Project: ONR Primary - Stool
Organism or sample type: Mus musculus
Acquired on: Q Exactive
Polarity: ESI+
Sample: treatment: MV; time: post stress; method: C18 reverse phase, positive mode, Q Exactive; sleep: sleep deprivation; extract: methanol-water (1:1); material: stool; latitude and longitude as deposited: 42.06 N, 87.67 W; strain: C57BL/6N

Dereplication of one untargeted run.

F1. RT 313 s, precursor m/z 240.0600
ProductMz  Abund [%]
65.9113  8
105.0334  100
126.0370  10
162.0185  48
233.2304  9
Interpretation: Unknown.

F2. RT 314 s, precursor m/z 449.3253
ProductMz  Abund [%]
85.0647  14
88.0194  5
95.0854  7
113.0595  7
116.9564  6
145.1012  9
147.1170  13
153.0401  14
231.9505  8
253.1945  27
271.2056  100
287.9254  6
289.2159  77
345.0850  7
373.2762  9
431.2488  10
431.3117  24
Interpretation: Ion C27H45O5+, likely [M+H]+ of C27H44O5; structure open. Likely class: Steroids and steroid derivatives.
Peak assignments: 85.0647: C5H9O+; 95.0854: C7H11+; 113.0595: C6H9O2+; 145.1012: C11H13+; 147.1170: C11H15+; 271.2056: C19H27O+; 289.2159: C19H29O2+

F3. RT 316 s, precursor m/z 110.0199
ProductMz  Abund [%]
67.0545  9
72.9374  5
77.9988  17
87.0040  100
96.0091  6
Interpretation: No confident match or formula.

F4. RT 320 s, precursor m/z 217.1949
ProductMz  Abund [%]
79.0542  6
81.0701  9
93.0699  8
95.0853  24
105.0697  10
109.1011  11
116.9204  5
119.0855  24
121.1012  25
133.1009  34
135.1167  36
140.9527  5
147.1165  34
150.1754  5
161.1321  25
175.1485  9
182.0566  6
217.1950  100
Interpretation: Ion formula C16H25+; adduct and structure open.
Peak assignments: 79.0542: C6H7+; 81.0701: C6H9+; 93.0699: C7H9+; 95.0853: C7H11+; 105.0697: C8H9+; 109.1011: C8H13+; 119.0855: C9H11+ (C7H14 lost); 121.1012: C9H13+ (C7H12 lost); 133.1009: C10H13+ (C6H12 lost); 135.1167: C10H15+ (C6H10 lost); 147.1165: C11H15+ (C5H10 lost); 161.1321: C12H17+ (C4H8 lost); 175.1485: C13H19+ (C3H6 lost); 217.1950: C16H25+ (precursor)

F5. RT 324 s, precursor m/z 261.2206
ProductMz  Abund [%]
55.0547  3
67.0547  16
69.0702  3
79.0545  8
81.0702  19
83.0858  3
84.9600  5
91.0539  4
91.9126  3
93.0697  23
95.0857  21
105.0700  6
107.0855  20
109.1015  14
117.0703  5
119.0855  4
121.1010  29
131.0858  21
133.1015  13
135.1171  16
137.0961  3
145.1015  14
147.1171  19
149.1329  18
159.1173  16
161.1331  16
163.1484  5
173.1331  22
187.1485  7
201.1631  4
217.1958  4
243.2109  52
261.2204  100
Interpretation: Ion formula C18H29O+; adduct and structure open. Likely class: Fatty Acyls.
Peak assignments: 55.0547: C4H7+; 67.0547: C5H7+; 69.0702: C5H9+; 79.0545: C6H7+; 81.0702: C6H9+; 83.0858: C6H11+; 91.0539: C7H7+; 93.0697: C7H9+; 95.0857: C7H11+; 105.0700: C8H9+; 107.0855: C8H11+; 109.1015: C8H13+; 117.0703: C9H9+; 119.0855: C9H11+; 121.1010: C9H13+; 131.0858: C10H11+; 133.1015: C10H13+; 135.1171: C10H15+; 137.0961: C9H13O+; 145.1015: C11H13+; 147.1171: C11H15+; 149.1329: C11H17+; 159.1173: C12H15+; 161.1331: C12H17+; 163.1484: C12H19+ (C6H10O lost); 173.1331: C13H17+ (C5H12O lost); 187.1485: C14H19+ (C4H10O lost); 201.1631: C15H21+ (C3H8O lost); 217.1958: C16H25+ (C2H4O lost); 243.2109: C18H27+ (H2O lost); 261.2204: C18H29O+ (precursor)

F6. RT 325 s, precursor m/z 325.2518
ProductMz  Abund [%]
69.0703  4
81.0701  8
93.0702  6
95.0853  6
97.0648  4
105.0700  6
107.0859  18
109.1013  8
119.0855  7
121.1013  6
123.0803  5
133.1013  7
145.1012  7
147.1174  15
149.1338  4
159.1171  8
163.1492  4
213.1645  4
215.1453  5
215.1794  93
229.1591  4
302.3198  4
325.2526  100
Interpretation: Ion formula C23H33O+; adduct and structure open.
Peak assignments: 69.0703: C5H9+; 81.0701: C6H9+; 93.0702: C7H9+; 95.0853: C7H11+; 97.0648: C6H9O+; 105.0700: C8H9+; 107.0859: C8H11+; 109.1013: C8H13+; 119.0855: C9H11+; 121.1013: C9H13+; 123.0803: C8H11O+; 133.1013: C10H13+; 145.1012: C11H13+; 147.1174: C11H15+; 159.1171: C12H15+; 213.1645: C16H21+; 215.1794: C16H23+; 229.1591: C16H21O+ (C7H12 lost); 325.2526: C23H33O+ (precursor)

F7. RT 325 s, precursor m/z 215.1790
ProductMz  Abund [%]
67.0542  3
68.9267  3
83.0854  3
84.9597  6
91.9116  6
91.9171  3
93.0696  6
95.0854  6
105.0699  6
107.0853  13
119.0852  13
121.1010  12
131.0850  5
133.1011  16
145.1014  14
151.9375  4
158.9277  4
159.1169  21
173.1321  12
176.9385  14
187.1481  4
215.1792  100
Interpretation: Ion formula C16H23+; adduct and structure open.
Peak assignments: 67.0542: C5H7+; 83.0854: C6H11+; 93.0696: C7H9+; 95.0854: C7H11+; 105.0699: C8H9+; 107.0853: C8H11+; 119.0852: C9H11+ (C7H12 lost); 121.1010: C9H13+ (C7H10 lost); 131.0850: C10H11+ (C6H12 lost); 133.1011: C10H13+ (C6H10 lost); 145.1014: C11H13+ (C5H10 lost); 159.1169: C12H15+ (C4H8 lost); 173.1321: C13H17+ (C3H6 lost); 187.1481: C14H19+ (C2H4 lost); 215.1792: C16H23+ (precursor)

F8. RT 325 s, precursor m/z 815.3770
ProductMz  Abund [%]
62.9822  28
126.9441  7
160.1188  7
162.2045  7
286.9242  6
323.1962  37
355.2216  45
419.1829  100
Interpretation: Unknown.

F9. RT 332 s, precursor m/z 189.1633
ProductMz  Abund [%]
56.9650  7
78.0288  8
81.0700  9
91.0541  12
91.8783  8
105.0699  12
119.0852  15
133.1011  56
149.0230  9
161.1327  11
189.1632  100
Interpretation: Ion formula C14H21+; adduct and structure open.
Peak assignments: 81.0700: C6H9+; 91.0541: C7H7+ (C7H14 lost); 105.0699: C8H9+ (C6H12 lost); 119.0852: C9H11+ (C5H10 lost); 133.1011: C10H13+ (C4H8 lost); 161.1327: C12H17+ (C2H4 lost); 189.1632: C14H21+ (precursor)

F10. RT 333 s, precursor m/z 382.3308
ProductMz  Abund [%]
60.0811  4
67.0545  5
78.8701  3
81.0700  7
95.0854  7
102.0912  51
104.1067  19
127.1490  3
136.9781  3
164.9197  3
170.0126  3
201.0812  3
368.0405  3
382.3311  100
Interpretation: Ion formula C23H44NO3+; adduct and structure open. Likely class: Fatty Acyls.
Peak assignments: 60.0811: C3H10N+; 67.0545: C5H7+; 81.0700: C6H9+; 95.0854: C7H11+; 102.0912: C5H12NO+; 104.1067: C5H14NO+; 382.3311: C23H44NO3+ (precursor)

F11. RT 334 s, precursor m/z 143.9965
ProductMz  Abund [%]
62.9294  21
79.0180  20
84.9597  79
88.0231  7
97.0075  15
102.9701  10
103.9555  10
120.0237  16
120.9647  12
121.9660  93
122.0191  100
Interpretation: Not annotated.

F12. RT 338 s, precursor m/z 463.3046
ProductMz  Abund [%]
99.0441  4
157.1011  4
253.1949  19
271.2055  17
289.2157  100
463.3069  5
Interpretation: Ion C27H43O6+, likely [M+H]+ of C27H42O6; structure open.
Peak assignments: 99.0441: C5H7O2+; 157.1011: C12H13+; 253.1949: C19H25+; 271.2055: C19H27O+; 289.2157: C19H29O2+; 463.3069: C27H43O6+ (precursor)

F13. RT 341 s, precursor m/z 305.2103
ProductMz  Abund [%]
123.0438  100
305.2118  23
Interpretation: Ion formula C19H29O3+; adduct and structure open.
Peak assignments: 123.0438: C7H7O2+; 305.2118: C19H29O3+ (precursor)

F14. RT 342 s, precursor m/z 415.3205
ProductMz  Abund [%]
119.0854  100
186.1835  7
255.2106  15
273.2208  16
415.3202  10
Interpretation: Ion formula C27H43O3+; adduct and structure open.
Peak assignments: 119.0854: C9H11+; 255.2106: C19H27+; 273.2208: C19H29O+; 415.3202: C27H43O3+ (precursor)
Ranked candidates for C27H42O3 [M+H]+: 0.08 CC1COC23OC4CC5C6CCC7CC(O)CCC7(C)C6CCC5(C)C4C2(C)C3C1; 0.07 CC1C=CC2(OC1)OC1CC3C4CCC5CC(O)CCC5(C)C4CCC3(C)C1C2C (in silico); 0.85 none of these

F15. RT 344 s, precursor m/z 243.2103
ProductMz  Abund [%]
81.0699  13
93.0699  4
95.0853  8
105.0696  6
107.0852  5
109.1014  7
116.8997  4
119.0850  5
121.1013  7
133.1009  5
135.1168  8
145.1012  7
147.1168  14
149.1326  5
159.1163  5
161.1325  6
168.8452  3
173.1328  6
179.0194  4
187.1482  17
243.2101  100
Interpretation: Ion formula C18H27+; adduct and structure open.
Peak assignments: 81.0699: C6H9+; 93.0699: C7H9+; 95.0853: C7H11+; 105.0696: C8H9+; 107.0852: C8H11+; 109.1014: C8H13+; 119.0850: C9H11+; 121.1013: C9H13+; 133.1009: C10H13+; 135.1168: C10H15+; 145.1012: C11H13+ (C7H14 lost); 147.1168: C11H15+ (C7H12 lost); 149.1326: C11H17+ (C7H10 lost); 159.1163: C12H15+ (C6H12 lost); 161.1325: C12H17+ (C6H10 lost); 173.1328: C13H17+ (C5H10 lost); 187.1482: C14H19+ (C4H8 lost); 243.2101: C18H27+ (precursor)

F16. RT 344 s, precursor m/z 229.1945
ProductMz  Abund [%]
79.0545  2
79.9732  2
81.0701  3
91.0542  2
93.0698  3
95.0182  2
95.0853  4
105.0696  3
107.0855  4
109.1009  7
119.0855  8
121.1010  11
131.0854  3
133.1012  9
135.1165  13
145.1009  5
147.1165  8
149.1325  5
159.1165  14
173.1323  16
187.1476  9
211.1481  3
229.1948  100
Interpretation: Ion formula C17H25+; adduct and structure open.
Peak assignments: 79.0545: C6H7+; 81.0701: C6H9+; 91.0542: C7H7+; 93.0698: C7H9+; 95.0853: C7H11+; 105.0696: C8H9+; 107.0855: C8H11+; 109.1009: C8H13+; 119.0855: C9H11+; 121.1010: C9H13+; 131.0854: C10H11+ (C7H14 lost); 133.1012: C10H13+ (C7H12 lost); 135.1165: C10H15+ (C7H10 lost); 145.1009: C11H13+ (C6H12 lost); 147.1165: C11H15+ (C6H10 lost); 149.1325: C11H17+ (C6H8 lost); 159.1165: C12H15+ (C5H10 lost); 173.1323: C13H17+ (C4H8 lost); 187.1476: C14H19+ (C3H6 lost); 229.1948: C17H25+ (precursor)

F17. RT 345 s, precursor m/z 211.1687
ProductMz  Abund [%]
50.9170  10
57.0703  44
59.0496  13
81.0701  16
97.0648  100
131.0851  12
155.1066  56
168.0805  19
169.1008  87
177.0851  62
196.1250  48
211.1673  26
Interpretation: Ion C13H23O2+, likely [M+H]+ of C13H22O2; structure open.
Peak assignments: 57.0703: C4H9+; 59.0496: C3H7O+; 81.0701: C6H9+; 97.0648: C6H9O+; 131.0851: C10H11+ (C3H12O2 lost); 155.1066: C9H15O2+ (C4H8 lost); 211.1673: C13H23O2+ (precursor)
Ranked candidates for C13H22O2 [M+H]+: 0.25 Citral propylene glycol acetal, CC(C)=CCCC(C)=CC1OCC(C)O1; 0.75 none of these

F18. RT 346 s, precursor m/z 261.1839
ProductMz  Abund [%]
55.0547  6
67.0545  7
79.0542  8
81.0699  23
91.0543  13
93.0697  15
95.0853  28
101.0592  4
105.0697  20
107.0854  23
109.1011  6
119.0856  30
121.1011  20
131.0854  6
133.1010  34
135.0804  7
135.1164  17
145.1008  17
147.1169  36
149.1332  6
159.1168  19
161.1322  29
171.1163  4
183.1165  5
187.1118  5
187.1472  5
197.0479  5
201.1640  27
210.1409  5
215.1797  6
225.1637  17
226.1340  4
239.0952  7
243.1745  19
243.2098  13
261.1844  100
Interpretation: Ion formula C17H25O2+; adduct and structure open. May be an in-source fragment.
Peak assignments: 55.0547: C4H7+; 67.0545: C5H7+; 79.0542: C6H7+; 81.0699: C6H9+; 91.0543: C7H7+; 93.0697: C7H9+; 95.0853: C7H11+; 101.0592: C5H9O2+; 105.0697: C8H9+; 107.0854: C8H11+; 109.1011: C8H13+; 119.0856: C9H11+; 121.1011: C9H13+; 131.0854: C10H11+; 133.1010: C10H13+; 135.0804: C9H11O+; 135.1164: C10H15+; 145.1008: C11H13+; 147.1169: C11H15+; 149.1332: C11H17+; 159.1168: C12H15+; 161.1322: C12H17+; 171.1163: C13H15+ (C4H10O2 lost); 183.1165: C14H15+ (C3H10O2 lost); 187.1118: C13H15O+ (C4H10O lost); 187.1472: C14H19+ (C3H6O2 lost); 201.1640: C15H21+ (C2H4O2 lost); 210.1409: C16H18+•; 215.1797: C16H23+ (CH2O2 lost); 225.1637: C17H21+ (2 H2O lost); 243.1745: C17H23O+ (H2O lost); 261.1844: C17H25O2+ (precursor)
